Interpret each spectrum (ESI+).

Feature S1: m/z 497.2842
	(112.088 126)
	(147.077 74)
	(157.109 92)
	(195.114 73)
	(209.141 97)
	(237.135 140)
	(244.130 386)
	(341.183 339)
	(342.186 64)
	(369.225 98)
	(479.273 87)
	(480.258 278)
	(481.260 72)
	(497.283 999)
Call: Likely formula C21H36N8O6 ([M+H]+, ion C21H37N8O6+). Class: Polypeptides. Confidence 1.00. Retention 0.3 min.
Peak assignments: 112.088 C5H10N3+; 147.077 C5H11N2O3+; 157.109 C6H13N4O+; 195.114 C10H15N2O2+; 341.183 C15H25N4O5+; 479.273 C21H35N8O5+ (loss of H2O); 480.258 C21H34N7O6+ (loss of NH3); 497.283 precursor
Ranked candidates for C21H36N8O6 [M+H]+: N=C(N)NCCCC(N)C(=O)N1CCCC1C(=O)N1CCCC1C(=O)NC(CCC(N)=O)C(=O)O (in silico): 11%; not listed: 89%

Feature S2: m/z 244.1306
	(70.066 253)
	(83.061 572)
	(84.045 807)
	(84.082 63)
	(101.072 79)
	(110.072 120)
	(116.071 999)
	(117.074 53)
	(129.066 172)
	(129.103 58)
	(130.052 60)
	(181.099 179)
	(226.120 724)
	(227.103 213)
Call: Composition C10H18N3O4+; not identified further. Class: Carboxylic acids and derivatives. Confidence 1.00. Retention 0.3 min.
Peak assignments: 70.066 C4H8N+; 83.061 C4H7N2+; 84.045 C4H6NO+; 84.082 C5H10N+; 101.072 C4H9N2O+; 110.072 C5H8N3+; 116.071 C5H10NO2+; 129.066 C5H9N2O2+; 129.103 C6H13N2O+; 130.052 C5H8NO3+; 181.099 C9H13N2O2+ (loss of CH5NO2); 226.120 C10H16N3O3+ (loss of H2O); 227.103 C10H15N2O4+ (loss of NH3)

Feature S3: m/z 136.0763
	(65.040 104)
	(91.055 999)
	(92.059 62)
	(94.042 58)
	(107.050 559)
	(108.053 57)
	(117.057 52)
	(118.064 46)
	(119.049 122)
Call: Composition C8H10NO+; not identified further. Possibly formed in the source. Confidence 1.00. Retention 0.4 min.
Peak assignments: 65.040 C5H5+ (loss of C3H5NO); 91.055 C7H7+ (loss of CH3NO); 107.050 C7H7O+ (loss of CH3N); 118.064 C8H8N+ (loss of H2O); 119.049 C8H7O+ (loss of NH3)

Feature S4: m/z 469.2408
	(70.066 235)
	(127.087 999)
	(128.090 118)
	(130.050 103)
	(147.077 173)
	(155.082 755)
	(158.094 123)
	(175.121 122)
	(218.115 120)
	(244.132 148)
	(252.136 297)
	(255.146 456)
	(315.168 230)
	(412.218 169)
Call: Likely formula C20H32N6O7 ([M+H]+, ion C20H33N6O7+). Class: Polypeptides. Confidence 0.96. Retention 0.6 min.
Peak assignments: 70.066 C4H8N+; 127.087 C6H11N2O+; 130.050 C5H8NO3+; 147.077 C5H11N2O3+; 155.082 C7H11N2O2+; 175.121 C6H15N4O2+; 218.115 C8H16N3O4+; 252.136 C12H18N3O3+; 315.168 C13H23N4O5+; 412.218 C18H30N5O6+ (loss of C2H3NO)
Ranked candidates for C20H32N6O7 [M+H]+: CC(NC(=O)C1CCCN1C(=O)C1CCCN1C(=O)CN)C(=O)NC(CCC(N)=O)C(=O)O (in silico): 21%; not listed: 79%

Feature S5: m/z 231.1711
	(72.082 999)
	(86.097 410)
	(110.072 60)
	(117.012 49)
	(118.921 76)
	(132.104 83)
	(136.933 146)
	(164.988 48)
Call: Likely formula C11H22N2O3 ([M+H]+, ion C11H23N2O3+). Class: Carboxylic acids and derivatives. Confidence 0.94. Retention 1.4 min.
Peak assignments: 72.082 C4H10N+; 86.097 C5H12N+; 132.104 C6H14NO2+ (loss of C5H9NO)

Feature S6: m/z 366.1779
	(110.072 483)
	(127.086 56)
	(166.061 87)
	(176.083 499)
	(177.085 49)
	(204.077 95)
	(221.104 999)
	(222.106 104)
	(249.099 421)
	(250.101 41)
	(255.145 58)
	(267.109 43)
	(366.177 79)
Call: Composition C16H24N5O5+; not identified further. Class: Polypeptides. Confidence 0.98. Retention 1.4 min.
Peak assignments: 110.072 C5H8N3+; 127.086 C6H11N2O+; 166.061 C7H8N3O2+; 176.083 C9H10N3O+; 204.077 C10H10N3O2+; 221.104 C10H13N4O2+; 249.099 C11H13N4O3+; 255.145 C11H19N4O3+; 267.109 C11H15N4O4+ (loss of C5H9NO); 366.177 precursor
Ranked candidates: CC(C)C(NC(=O)C(Cc1cnc[nH]1)NC(=O)C(N)CCC(=O)O)C(=O)O as [M+H-H2O]+: 14%; CC(C)C(NC(=O)C(Cc1cnc[nH]1)NC(=O)C1CCC(=O)N1)C(=O)O as [M+H]+ (in silico): 12%; not listed: 74%

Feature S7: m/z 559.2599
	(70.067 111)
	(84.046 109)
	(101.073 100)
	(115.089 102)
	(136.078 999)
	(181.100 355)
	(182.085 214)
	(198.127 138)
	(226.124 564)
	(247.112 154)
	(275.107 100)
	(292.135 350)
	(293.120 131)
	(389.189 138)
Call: Formula C33H35FN2O5 ([M+H]+), rings plus double bonds: 17. No structure assigned. Retention 3.1 min.
Peak assignments: 70.067 C4H8N+; 84.046 C4H6NO+; 136.078 C5H11FNO2+; 198.127 C14H16N+

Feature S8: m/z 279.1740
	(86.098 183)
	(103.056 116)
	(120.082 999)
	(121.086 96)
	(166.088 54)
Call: [M+H]+ of C15H22N2O3: H-Ile-Phe, CCC(C)C(N)C(=O)NC(Cc1ccccc1)C(=O)O, or an isomer much like it. Class: Carboxylic acids and derivatives. Confidence 0.96. Retention 3.2 min.
Peak assignments: 86.098 C5H12N+; 103.056 C8H7+; 120.082 C8H10N+; 166.088 C9H12NO2+
Ranked candidates for C15H22N2O3 [M+H]+: H-Phe-Leu-OH, CC(C)CC(NC(=O)C(N)Cc1ccccc1)C(=O)O: 13%; H-Ile-Phe, CCC(C)C(N)C(=O)NC(Cc1ccccc1)C(=O)O: 4%; Phenylalanylisoleucine, CCC(C)C(NC(=O)C(N)Cc1ccccc1)C(=O)O: 4%; not listed: 79%

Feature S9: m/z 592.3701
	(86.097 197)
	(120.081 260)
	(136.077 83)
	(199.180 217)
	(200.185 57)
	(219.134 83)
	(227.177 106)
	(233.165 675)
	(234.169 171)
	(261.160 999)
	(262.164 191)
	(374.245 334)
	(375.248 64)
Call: Likely formula C30H49N5O7 ([M+H]+, ion C30H50N5O7+). Confidence 0.96. Retention 4.1 min.
Peak assignments: 86.097 C5H12N+; 120.081 C8H10N+; 136.077 C8H10NO+; 199.180 C11H23N2O+; 219.134 C9H19N2O4+; 227.177 C12H23N2O2+; 233.165 C14H21N2O+; 261.160 C15H21N2O2+

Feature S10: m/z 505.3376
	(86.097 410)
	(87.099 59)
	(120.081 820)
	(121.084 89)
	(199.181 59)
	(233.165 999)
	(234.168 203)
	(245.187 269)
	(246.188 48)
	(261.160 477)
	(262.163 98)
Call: Composition C27H45N4O5+; not identified further. Confidence 0.99. Retention 4.4 min.
Peak assignments: 86.097 C5H12N+; 120.081 C8H10N+; 199.181 C11H23N2O+; 233.165 C14H21N2O+; 245.187 C12H25N2O3+

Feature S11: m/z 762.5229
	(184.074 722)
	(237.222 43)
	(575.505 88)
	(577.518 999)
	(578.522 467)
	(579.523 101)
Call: Likely formula C40H76NO10P ([M+H]+, ion C40H77NO10P+). Class: Glycerophospholipids. Confidence 0.98. Retention 7.4 min.
Peak assignments: 184.074 C5H15NO4P+; 237.222 C16H29O+; 575.505 C37H67O4+

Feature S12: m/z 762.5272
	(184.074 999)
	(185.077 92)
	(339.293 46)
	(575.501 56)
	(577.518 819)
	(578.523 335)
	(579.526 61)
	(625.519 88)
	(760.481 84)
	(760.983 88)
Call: Likely formula C40H76NO10P ([M+H]+, ion C40H77NO10P+). Class: Glycerophospholipids. Confidence 0.97. Retention 8.3 min.
Peak assignments: 184.074 C5H15NO4P+; 339.293 C21H39O3+; 625.519 C34H74O7P+

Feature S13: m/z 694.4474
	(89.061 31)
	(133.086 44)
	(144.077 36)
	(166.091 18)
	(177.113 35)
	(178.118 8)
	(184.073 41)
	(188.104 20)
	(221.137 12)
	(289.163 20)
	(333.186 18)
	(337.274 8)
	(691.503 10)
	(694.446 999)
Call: PC 30:6, C38H64NO8P, [M+H]+; phosphatidylcholine by its class-specific fragments. Retention 8.3 min.
Peak assignments: 184.073 C5H15NO4P+; 337.274 C21H37O3+; 694.446 precursor

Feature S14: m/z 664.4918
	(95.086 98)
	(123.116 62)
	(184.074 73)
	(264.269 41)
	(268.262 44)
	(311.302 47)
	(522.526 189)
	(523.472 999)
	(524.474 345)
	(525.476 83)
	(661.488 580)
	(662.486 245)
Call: Composition C35H71NO8P+; not identified further. Class: Glycerophospholipids. Confidence 0.99. Retention 8.6 min.
Peak assignments: 95.086 C7H11+; 123.116 C9H15+; 184.074 C5H15NO4P+; 264.269 C18H34N+; 268.262 C17H34NO+; 522.526 C34H68NO2+; 523.472 C33H63O4+

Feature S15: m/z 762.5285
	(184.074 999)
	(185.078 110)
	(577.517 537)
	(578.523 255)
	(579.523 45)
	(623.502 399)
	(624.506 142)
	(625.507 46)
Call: Fragments are those of a phosphatidylserine. Mass fits PS 34:1, C40H76NO10P, as [M+H]+. Sum composition; the individual chains are not resolved. Retention 8.6 min.
Peak assignments: 623.502 C34H72O7P+

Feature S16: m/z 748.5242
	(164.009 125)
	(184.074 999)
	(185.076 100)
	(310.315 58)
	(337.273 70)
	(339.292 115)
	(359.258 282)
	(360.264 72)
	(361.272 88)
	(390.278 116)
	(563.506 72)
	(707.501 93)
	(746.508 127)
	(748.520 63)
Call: Ion formula probably C43H75NO7P+. Class: Glycerophospholipids. Confidence 0.76. Retention 8.8 min.
Peak assignments: 184.074 C5H15NO4P+; 310.315 C20H40NO+; 337.273 C21H37O3+; 339.292 C21H39O3+; 359.258 C23H35O3+; 361.272 C23H37O3+; 563.506 C36H67O4+; 707.501 C41H72O7P+ (loss of C2H3N)

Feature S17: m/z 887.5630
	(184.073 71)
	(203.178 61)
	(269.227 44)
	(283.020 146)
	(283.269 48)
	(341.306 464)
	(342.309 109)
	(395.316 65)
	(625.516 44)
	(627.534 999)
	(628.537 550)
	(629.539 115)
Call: Likely formula C47H83O13P ([M+H]+, ion C47H84O13P+). Class: Glycerophospholipids. Confidence 0.97. Retention 8.9 min.
Peak assignments: 203.178 C15H23+; 269.227 C20H29+; 283.020 C8H12O9P+; 341.306 C21H41O3+; 395.316 C24H43O4+

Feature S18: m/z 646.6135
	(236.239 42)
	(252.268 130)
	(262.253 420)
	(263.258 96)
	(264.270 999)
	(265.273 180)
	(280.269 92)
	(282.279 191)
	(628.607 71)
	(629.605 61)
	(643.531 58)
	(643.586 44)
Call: Lipid: Cer 42:3;O2 (C42H79NO3, [M+H]+). Sum composition; the individual chains are not resolved. Retention 9.6 min.
Peak assignments: 236.239 C16H30N+; 252.268 C17H34N+; 262.253 C18H32N+; 264.270 C18H34N+; 282.279 C18H36NO+; 628.607 C42H78NO2+ (loss of H2O)

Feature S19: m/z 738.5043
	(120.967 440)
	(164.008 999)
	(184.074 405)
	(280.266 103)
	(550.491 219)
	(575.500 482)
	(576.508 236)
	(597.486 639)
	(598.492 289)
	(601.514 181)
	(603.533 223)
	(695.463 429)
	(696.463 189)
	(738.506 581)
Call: Composition C39H74NNaO8P+; not identified further. Confidence 0.98. Retention 9.6 min.
Peak assignments: 164.008 C2H8NNaO4P+; 280.266 C18H34NO+; 597.486 C37H66NaO4+; 695.463 C37H69NaO8P+ (loss of C2H5N); 696.463 C36H68NNaO8P+ (loss of C3H6); 738.506 precursor

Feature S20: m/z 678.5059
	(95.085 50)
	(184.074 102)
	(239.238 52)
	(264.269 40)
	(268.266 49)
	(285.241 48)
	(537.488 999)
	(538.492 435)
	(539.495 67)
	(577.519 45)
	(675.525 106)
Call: Composition C36H73NO8P+; not identified further. Class: Glycerophospholipids. Confidence 1.00. Retention 9.7 min.
Peak assignments: 95.085 C7H11+; 184.074 C5H15NO4P+; 239.238 C16H31O+; 264.269 C18H34N+; 268.266 C17H34NO+; 285.241 C17H33O3+; 537.488 C34H65O4+

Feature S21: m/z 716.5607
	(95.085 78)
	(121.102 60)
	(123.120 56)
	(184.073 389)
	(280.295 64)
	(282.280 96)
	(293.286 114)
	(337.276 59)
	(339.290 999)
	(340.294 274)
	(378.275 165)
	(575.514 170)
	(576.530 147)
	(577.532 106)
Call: Composition C40H79NO7P+; not identified further. Class: Glycerophospholipids. Confidence 0.99. Retention 10.2 min.
Peak assignments: 95.085 C7H11+; 121.102 C9H13+; 184.073 C5H15NO4P+; 282.280 C18H36NO+; 293.286 C20H37O+; 337.276 C21H37O3+; 339.290 C21H39O3+; 378.275 C19H41NO4P+; 577.532 C34H74O4P+

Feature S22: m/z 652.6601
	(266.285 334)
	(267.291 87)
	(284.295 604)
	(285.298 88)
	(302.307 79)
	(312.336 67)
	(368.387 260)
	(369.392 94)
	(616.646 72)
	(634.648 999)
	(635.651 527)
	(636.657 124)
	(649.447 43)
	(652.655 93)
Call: Cer 42:0;O2, C42H85NO3, [M+H]+ (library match). Sum composition; the individual chains are not resolved. Retention 10.3 min.
Peak assignments: 266.285 C18H36N+; 284.295 C18H38NO+; 302.307 C18H40NO2+; 368.387 C24H50NO+; 634.648 C42H84NO2+ (loss of H2O); 652.655 precursor

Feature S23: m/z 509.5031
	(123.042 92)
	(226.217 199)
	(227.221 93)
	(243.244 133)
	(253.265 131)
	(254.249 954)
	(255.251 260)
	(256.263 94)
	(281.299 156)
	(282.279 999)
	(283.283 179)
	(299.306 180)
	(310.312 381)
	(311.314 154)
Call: Likely formula C32H64N2O2 ([M+H]+, ion C32H65N2O2+). Confidence 0.95. Retention 10.6 min.
Peak assignments: 226.217 C14H28NO+; 243.244 C14H31N2O+; 253.265 C16H33N2+; 254.249 C16H32NO+; 256.263 C16H34NO+; 281.299 C18H37N2+; 282.279 C18H36NO+; 299.306 C18H39N2O+; 310.312 C20H40NO+
Ranked candidates for C32H64N2O2 [M+H]+: N-[2-(tetradecanoylamino)ethyl]hexadecanamide, CCCCCCCCCCCCCCCC(=O)NCCNC(=O)CCCCCCCCCCCCC: 50%; not listed: 50%

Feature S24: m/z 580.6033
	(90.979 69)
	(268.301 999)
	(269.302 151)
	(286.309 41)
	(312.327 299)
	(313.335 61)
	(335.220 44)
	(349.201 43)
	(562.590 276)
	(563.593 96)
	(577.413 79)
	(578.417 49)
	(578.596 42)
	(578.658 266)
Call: Likely formula C38H77NO2 ([M+H]+, ion C38H78NO2+). Confidence 0.94. Retention 11.6 min.
Peak assignments: 268.301 C18H38N+; 286.309 C18H40NO+; 312.327 C20H42NO+; 562.590 C38H76NO+ (loss of H2O)

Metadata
Source: Homo sapiens
Acquired on: maXis
Time: time point 5
Extract: methanol
Material: saliva
Title: SEED - Saliva Metabolomics
Accession: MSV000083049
